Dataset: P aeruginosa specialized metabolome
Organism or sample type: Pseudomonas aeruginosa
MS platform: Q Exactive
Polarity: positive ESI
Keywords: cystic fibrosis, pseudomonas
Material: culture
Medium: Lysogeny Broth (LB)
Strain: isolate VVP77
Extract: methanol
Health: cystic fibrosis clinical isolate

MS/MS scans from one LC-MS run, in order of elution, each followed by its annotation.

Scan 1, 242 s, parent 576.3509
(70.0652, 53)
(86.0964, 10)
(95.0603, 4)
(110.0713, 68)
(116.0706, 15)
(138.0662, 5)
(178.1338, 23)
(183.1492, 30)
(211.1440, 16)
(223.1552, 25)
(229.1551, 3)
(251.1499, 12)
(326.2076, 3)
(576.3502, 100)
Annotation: Ion C28H46N7O6+, likely [M+H]+ of C28H45N7O6; structure open. Likely class: Polypeptides.
Annotated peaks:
576.3502 = C28H46N7O6+ precursor
251.1499 = C12H19N4O2+
229.1551 = C11H21N2O3+
223.1552 = C11H19N4O+
211.1440 = C11H19N2O2+
183.1492 = C10H19N2O+
178.1338 = C10H16N3+
138.0662 = C6H8N3O+
116.0706 = C5H10NO2+
110.0713 = C5H8N3+
95.0603 = C5H7N2+
86.0964 = C5H12N+
70.0652 = C4H8N+
Possible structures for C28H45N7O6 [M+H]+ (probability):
0.30 CC(C)CC(NC(=O)C1CCCN1C(=O)C(CC(C)C)NC(=O)C(N)Cc1cnc[nH]1)C(=O)N1CCCC1C(=O)O
0.04 CC(C)CC(N)C(=O)NC(Cc1cnc[nH]1)C(=O)N1CCCC1C(=O)NC(CC(C)C)C(=O)N1CCCC1C(=O)O (in silico)
0.66 something else

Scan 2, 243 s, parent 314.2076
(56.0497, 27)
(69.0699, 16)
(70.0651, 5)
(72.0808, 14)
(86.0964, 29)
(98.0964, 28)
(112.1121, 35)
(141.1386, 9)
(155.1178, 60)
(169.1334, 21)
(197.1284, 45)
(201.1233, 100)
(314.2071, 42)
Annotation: Ion C15H28N3O4+, likely [M+H]+ of C15H27N3O4; structure open. Likely class: Carboxylic acids and derivatives.
Annotated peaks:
314.2071 = C15H28N3O4+ precursor
201.1233 = C9H17N2O3+ (C6H11NO lost)
197.1284 = C10H17N2O2+ (C5H11NO2 lost)
169.1334 = C9H17N2O+ (C6H11NO3 lost)
155.1178 = C8H15N2O+ (C7H13NO3 lost)
141.1386 = C8H17N2+ (C7H11NO4 lost)
112.1121 = C7H14N+
98.0964 = C6H12N+
86.0964 = C5H12N+
72.0808 = C4H10N+
70.0651 = C4H8N+
69.0699 = C5H9+
56.0497 = C3H6N+

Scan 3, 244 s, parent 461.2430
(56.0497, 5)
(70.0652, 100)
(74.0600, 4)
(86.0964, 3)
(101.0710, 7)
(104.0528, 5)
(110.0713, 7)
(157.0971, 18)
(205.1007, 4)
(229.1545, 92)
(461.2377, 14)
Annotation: Composition C20H37N4O6S+; not identified further. Likely class: Carboxylic acids and derivatives.
Annotated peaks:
461.2377 = C20H37N4O6S+ precursor
229.1545 = C11H21N2O3+
157.0971 = C7H13N2O2+
110.0713 = C5H8N3+
104.0528 = C4H10NS+
101.0710 = C4H9N2O+
74.0600 = C3H8NO+
70.0652 = C4H8N+
56.0497 = C3H6N+

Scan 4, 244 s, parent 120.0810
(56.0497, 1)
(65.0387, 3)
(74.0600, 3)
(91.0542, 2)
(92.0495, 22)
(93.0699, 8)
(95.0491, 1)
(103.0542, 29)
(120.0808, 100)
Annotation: Composition C8H10N+; not identified further. May be an in-source fragment.
Annotated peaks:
120.0808 = C8H10N+ precursor
103.0542 = C8H7+ (NH3 lost)
93.0699 = C7H9+ (HCN lost)
92.0495 = C6H6N+ (C2H4 lost)
91.0542 = C7H7+ (CH3N lost)
65.0387 = C5H5+ (C3H5N lost)
56.0497 = C3H6N+ (C5H4 lost)

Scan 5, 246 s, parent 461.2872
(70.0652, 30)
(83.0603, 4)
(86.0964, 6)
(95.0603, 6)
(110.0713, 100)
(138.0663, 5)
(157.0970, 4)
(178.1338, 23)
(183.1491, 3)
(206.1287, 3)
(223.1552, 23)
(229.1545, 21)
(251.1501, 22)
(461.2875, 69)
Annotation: Composition C23H37N6O4+; not identified further. This ion alone may not settle the call.
Annotated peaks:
461.2875 = C23H37N6O4+ precursor
251.1501 = C12H19N4O2+
229.1545 = C11H21N2O3+
223.1552 = C11H19N4O+
178.1338 = C10H16N3+
138.0663 = C6H8N3O+
110.0713 = C5H8N3+
95.0603 = C5H7N2+
86.0964 = C5H12N+
70.0652 = C4H8N+

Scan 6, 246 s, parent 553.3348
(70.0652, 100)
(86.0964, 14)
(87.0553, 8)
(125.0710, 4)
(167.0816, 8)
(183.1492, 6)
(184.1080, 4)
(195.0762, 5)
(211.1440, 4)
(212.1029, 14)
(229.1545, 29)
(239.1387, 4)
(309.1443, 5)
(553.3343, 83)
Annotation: Ion C26H45N6O7+, likely [M+H]+ of C26H44N6O7; structure open.
Annotated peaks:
553.3343 = C26H45N6O7+ precursor
309.1443 = C15H21N2O5+
229.1545 = C11H21N2O3+
212.1029 = C9H14N3O3+
211.1440 = C11H19N2O2+
195.0762 = C9H11N2O3+
184.1080 = C8H14N3O2+
183.1492 = C10H19N2O+
167.0816 = C8H11N2O2+
87.0553 = C3H7N2O+
86.0964 = C5H12N+
70.0652 = C4H8N+

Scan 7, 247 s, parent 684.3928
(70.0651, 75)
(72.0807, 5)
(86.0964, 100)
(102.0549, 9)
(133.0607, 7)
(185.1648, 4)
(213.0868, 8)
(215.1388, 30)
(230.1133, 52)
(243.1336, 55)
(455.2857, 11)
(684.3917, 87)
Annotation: Ion C31H54N7O10+, likely [M+H]+ of C31H53N7O10; structure open. Likely class: Carboxylic acids and derivatives.
Annotated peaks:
684.3917 = C31H54N7O10+ precursor
243.1336 = C11H19N2O4+
230.1133 = C9H16N3O4+
215.1388 = C10H19N2O3+
213.0868 = C9H13N2O4+
133.0607 = C4H9N2O3+
102.0549 = C4H8NO2+
86.0964 = C5H12N+
72.0807 = C4H10N+
70.0651 = C4H8N+

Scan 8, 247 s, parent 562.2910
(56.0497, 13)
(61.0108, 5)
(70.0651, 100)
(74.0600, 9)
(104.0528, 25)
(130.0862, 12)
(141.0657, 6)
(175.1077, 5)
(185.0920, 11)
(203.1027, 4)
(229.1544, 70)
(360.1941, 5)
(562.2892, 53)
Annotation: Ion C24H44N5O8S+, likely [M+H]+ of C24H43N5O8S; structure open.
Annotated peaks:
562.2892 = C24H44N5O8S+ precursor
360.1941 = C16H30N3O4S+
229.1544 = C11H21N2O3+
185.0920 = C8H13N2O3+
175.1077 = C7H15N2O3+
141.0657 = C6H9N2O2+
130.0862 = C6H12NO2+
104.0528 = C4H10NS+
74.0600 = C3H8NO+
70.0651 = C4H8N+
61.0108 = C2H5S+
56.0497 = C3H6N+
Possible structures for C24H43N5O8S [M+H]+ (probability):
0.07 CSCCC(NC(=O)C(NC(=O)C(N)C(C)O)C(C)O)C(=O)N1CCCC1C(=O)NC(CC(C)C)C(=O)O (in silico)
0.05 CCC(C)C(NC(=O)C1CCCN1C(=O)C(CCSC)NC(=O)C(NC(=O)C(N)C(C)O)C(C)O)C(=O)O (in silico)
0.88 something else

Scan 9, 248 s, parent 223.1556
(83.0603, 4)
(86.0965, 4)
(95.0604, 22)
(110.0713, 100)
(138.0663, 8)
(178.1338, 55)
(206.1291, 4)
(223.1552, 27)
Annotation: Composition C11H19N4O+; not identified further. Likely class: Carboxylic acids and derivatives.
Annotated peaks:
223.1552 = C11H19N4O+ precursor
206.1291 = C11H16N3O+ (NH3 lost)
178.1338 = C10H16N3+ (CH3NO lost)
138.0663 = C6H8N3O+ (C5H11N lost)
110.0713 = C5H8N3+ (C6H11NO lost)
95.0604 = C5H7N2+ (C6H12N2O lost)
86.0965 = C5H12N+ (C6H7N3O lost)
83.0603 = C4H7N2+ (C7H12N2O lost)

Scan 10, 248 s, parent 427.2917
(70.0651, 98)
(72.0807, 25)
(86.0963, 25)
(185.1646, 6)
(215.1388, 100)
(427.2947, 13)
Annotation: Ion C21H39N4O5+, likely [M+H]+ of C21H38N4O5; structure open. Likely class: Polypeptides.
Annotated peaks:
427.2947 = C21H39N4O5+ precursor
215.1388 = C10H19N2O3+
185.1646 = C10H21N2O+
86.0963 = C5H12N+
72.0807 = C4H10N+
70.0651 = C4H8N+
Possible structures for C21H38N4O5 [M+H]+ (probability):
0.15 CC(C)CC(NC(=O)C(N)C(C)C)C(=O)N1CCCC1C(=O)NC(C(=O)O)C(C)C
0.07 CCC(C)C(NC(=O)C(N)C(C)C)C(=O)N1CCCC1C(=O)NC(C(=O)O)C(C)C (in silico)
0.78 something else

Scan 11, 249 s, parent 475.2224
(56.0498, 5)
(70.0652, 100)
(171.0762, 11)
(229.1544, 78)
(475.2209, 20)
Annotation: Composition C20H35N4O7S+; not identified further.
Annotated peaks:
475.2209 = C20H35N4O7S+ precursor
229.1544 = C11H21N2O3+
171.0762 = C7H11N2O3+
70.0652 = C4H8N+
56.0498 = C3H6N+

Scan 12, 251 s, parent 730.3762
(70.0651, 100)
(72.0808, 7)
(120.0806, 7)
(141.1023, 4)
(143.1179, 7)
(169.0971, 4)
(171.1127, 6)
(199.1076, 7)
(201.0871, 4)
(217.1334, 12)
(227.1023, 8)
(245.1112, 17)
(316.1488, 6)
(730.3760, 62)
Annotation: Composition C35H52N7O10+; not identified further. Likely class: Carboxylic acids and derivatives.
Annotated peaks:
730.3760 = C35H52N7O10+ precursor
245.1112 = C8H15N5O4+•
227.1023 = C10H15N2O4+
217.1334 = C13H17N2O+
199.1076 = C9H15N2O3+
171.1127 = C8H15N2O2+
143.1179 = C7H15N2O+
141.1023 = C7H13N2O+
120.0806 = C8H10N+
72.0808 = C4H10N+
70.0651 = C4H8N+

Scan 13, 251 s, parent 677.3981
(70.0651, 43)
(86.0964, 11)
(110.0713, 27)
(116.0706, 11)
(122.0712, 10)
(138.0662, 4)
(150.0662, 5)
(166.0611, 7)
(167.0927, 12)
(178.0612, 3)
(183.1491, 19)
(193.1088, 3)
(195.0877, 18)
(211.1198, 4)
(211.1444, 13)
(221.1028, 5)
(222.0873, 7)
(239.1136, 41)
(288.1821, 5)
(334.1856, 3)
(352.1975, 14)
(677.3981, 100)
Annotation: Ion C32H53N8O8+, likely [M+H]+ of C32H52N8O8; structure open.
Annotated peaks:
677.3981 = C32H53N8O8+ precursor
334.1856 = C15H28NO7+
288.1821 = C15H22N5O+
239.1136 = C10H15N4O3+
222.0873 = C10H12N3O3+
211.1444 = C11H19N2O2+
211.1198 = C9H15N4O2+
195.0877 = C8H11N4O2+
193.1088 = C9H13N4O+
183.1491 = C10H19N2O+
178.0612 = C8H8N3O2+
167.0927 = C7H11N4O+
166.0611 = C7H8N3O2+
150.0662 = C7H8N3O+
138.0662 = C6H8N3O+
122.0712 = C6H8N3+
116.0706 = C5H10NO2+
110.0713 = C5H8N3+
86.0964 = C5H12N+
70.0651 = C4H8N+

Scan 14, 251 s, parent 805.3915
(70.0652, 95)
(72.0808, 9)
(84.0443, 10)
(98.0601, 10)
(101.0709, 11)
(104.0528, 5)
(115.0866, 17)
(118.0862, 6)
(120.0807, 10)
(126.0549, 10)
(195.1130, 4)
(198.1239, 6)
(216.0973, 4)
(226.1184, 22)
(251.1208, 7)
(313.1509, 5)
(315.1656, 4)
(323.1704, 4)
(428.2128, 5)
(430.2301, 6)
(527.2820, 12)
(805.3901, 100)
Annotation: Ion C37H57N8O10S+, likely [M+H]+ of C37H56N8O10S; structure open. Likely class: Polypeptides.
Annotated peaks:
805.3901 = C37H57N8O10S+ precursor
226.1184 = C10H16N3O3+
198.1239 = C9H16N3O2+
126.0549 = C6H8NO2+
120.0807 = C8H10N+
118.0862 = C5H12NO2+
115.0866 = C5H11N2O+
104.0528 = C4H10NS+
101.0709 = C4H9N2O+
98.0601 = C5H8NO+
84.0443 = C4H6NO+
72.0808 = C4H10N+
70.0652 = C4H8N+
Possible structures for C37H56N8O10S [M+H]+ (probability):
0.19 CSCCC(N)C(=O)NC(Cc1ccccc1)C(=O)N1CCCC1C(=O)N1CCCC1C(=O)NC(CCC(N)=O)C(=O)NC(CO)C(=O)NC(C(=O)O)C(C)C (in silico)
0.81 something else

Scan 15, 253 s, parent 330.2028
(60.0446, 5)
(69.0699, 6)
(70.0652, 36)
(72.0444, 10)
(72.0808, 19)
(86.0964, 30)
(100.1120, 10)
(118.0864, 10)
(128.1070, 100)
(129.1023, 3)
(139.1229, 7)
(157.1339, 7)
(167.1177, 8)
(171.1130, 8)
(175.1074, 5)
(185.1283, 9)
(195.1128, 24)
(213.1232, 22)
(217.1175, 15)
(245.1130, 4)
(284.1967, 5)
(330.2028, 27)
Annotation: Ion C15H28N3O5+, likely [M+H]+ of C15H27N3O5; structure open. Likely class: Carboxylic acids and derivatives.
Annotated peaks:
330.2028 = C15H28N3O5+ precursor
284.1967 = C14H26N3O3+ (CH2O2 lost)
217.1175 = C9H17N2O4+ (C6H11NO lost)
213.1232 = C10H17N2O3+ (C5H11NO2 lost)
195.1128 = C10H15N2O2+ (C5H13NO3 lost)
185.1283 = C9H17N2O2+ (C6H11NO3 lost)
175.1074 = C7H15N2O3+ (C8H13NO2 lost)
171.1130 = C8H15N2O2+ (C7H13NO3 lost)
167.1177 = C9H15N2O+ (C6H13NO4 lost)
157.1339 = C8H17N2O+ (C7H11NO4 lost)
139.1229 = C8H15N2+ (C7H13NO5 lost)
128.1070 = C7H14NO+
118.0864 = C5H12NO2+
100.1120 = C6H14N+
86.0964 = C5H12N+
72.0808 = C4H10N+
72.0444 = C3H6NO+
70.0652 = C4H8N+
69.0699 = C5H9+
60.0446 = C2H6NO+

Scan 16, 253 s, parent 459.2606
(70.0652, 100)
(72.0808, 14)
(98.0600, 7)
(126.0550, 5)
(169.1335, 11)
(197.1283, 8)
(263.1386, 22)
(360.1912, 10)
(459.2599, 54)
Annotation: Ion C24H35N4O5+, likely [M+H]+ of C24H34N4O5; structure open. Likely class: Polypeptides.
Annotated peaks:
459.2599 = C24H35N4O5+ precursor
360.1912 = C19H26N3O4+ (C5H9NO lost)
263.1386 = C14H19N2O3+ (C10H16N2O2 lost)
197.1283 = C10H17N2O2+
169.1335 = C9H17N2O+
126.0550 = C6H8NO2+
98.0600 = C5H8NO+
72.0808 = C4H10N+
70.0652 = C4H8N+
Possible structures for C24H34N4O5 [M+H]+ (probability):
0.22 CC(C)C(N)C(=O)N1CCCC1C(=O)N1CCCC1C(=O)NC(Cc1ccccc1)C(=O)O (in silico)
0.78 something else

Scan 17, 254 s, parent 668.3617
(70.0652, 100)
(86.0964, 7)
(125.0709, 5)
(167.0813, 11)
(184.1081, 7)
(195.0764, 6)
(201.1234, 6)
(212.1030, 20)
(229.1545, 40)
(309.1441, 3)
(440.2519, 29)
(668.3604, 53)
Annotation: Ion C30H50N7O10+, likely [M+H]+ of C30H49N7O10; structure open.
Annotated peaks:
668.3604 = C30H50N7O10+ precursor
229.1545 = C11H21N2O3+
212.1030 = C9H14N3O3+
201.1234 = C9H17N2O3+
195.0764 = C9H11N2O3+
184.1081 = C8H14N3O2+
167.0813 = C8H11N2O2+
125.0709 = C6H9N2O+
86.0964 = C5H12N+
70.0652 = C4H8N+

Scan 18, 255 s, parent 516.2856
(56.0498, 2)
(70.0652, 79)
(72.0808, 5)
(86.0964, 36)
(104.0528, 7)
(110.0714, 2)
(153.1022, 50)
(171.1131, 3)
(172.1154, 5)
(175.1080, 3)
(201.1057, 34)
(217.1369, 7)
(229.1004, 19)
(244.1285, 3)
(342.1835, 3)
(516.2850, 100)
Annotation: Ion C23H42N5O6S+, likely [M+H]+ of C23H41N5O6S; structure open. Likely class: Polypeptides.
Annotated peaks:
516.2850 = C23H42N5O6S+ precursor
217.1369 = C10H21N2OS+
201.1057 = C9H17N2OS+
172.1154 = C9H18NS+
153.1022 = C8H13N2O+
104.0528 = C4H10NS+
86.0964 = C5H12N+
72.0808 = C4H10N+
70.0652 = C4H8N+
Possible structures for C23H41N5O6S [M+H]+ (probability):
0.13 CSCCC(NC(=O)C1CCCN1)C(=O)NC(CC(C)C)C(=O)NCC(=O)NC(C(=O)O)C(C)C (in silico)
0.03 CCC(C)C(NC(=O)C(CCSC)NC(=O)C1CCCN1)C(=O)NCC(=O)NC(C(=O)O)C(C)C (in silico)
0.84 something else

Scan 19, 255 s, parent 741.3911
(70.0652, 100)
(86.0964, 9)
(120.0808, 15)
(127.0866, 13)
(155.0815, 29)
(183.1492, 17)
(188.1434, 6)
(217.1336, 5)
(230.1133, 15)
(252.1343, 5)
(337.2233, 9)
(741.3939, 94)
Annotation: Composition C36H53N8O9+; not identified further.
Annotated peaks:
741.3939 = C36H53N8O9+ precursor
337.2233 = C17H29N4O3+
252.1343 = C12H18N3O3+
230.1133 = C9H16N3O4+
217.1336 = C13H17N2O+
188.1434 = C13H18N+
183.1492 = C10H19N2O+
155.0815 = C7H11N2O2+
127.0866 = C6H11N2O+
120.0808 = C8H10N+
86.0964 = C5H12N+
70.0652 = C4H8N+

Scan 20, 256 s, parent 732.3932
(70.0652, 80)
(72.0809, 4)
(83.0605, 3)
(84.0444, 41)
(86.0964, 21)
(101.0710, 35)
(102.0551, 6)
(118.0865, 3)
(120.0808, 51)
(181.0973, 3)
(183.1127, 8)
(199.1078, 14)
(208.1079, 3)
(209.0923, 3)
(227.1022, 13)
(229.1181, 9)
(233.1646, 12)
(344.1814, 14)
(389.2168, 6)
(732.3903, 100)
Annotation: Composition C35H54N7O10+; not identified further. Likely class: Carboxylic acids and derivatives.
Annotated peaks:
732.3903 = C35H54N7O10+ precursor
344.1814 = C15H26N3O6+
233.1646 = C14H21N2O+
229.1181 = C10H17N2O4+
227.1022 = C10H15N2O4+
208.1079 = C10H14N3O2+
199.1078 = C9H15N2O3+
183.1127 = C9H15N2O2+
120.0808 = C8H10N+
118.0865 = C5H12NO2+
102.0551 = C4H8NO2+
101.0710 = C4H9N2O+
86.0964 = C5H12N+
84.0444 = C4H6NO+
72.0809 = C4H10N+
70.0652 = C4H8N+
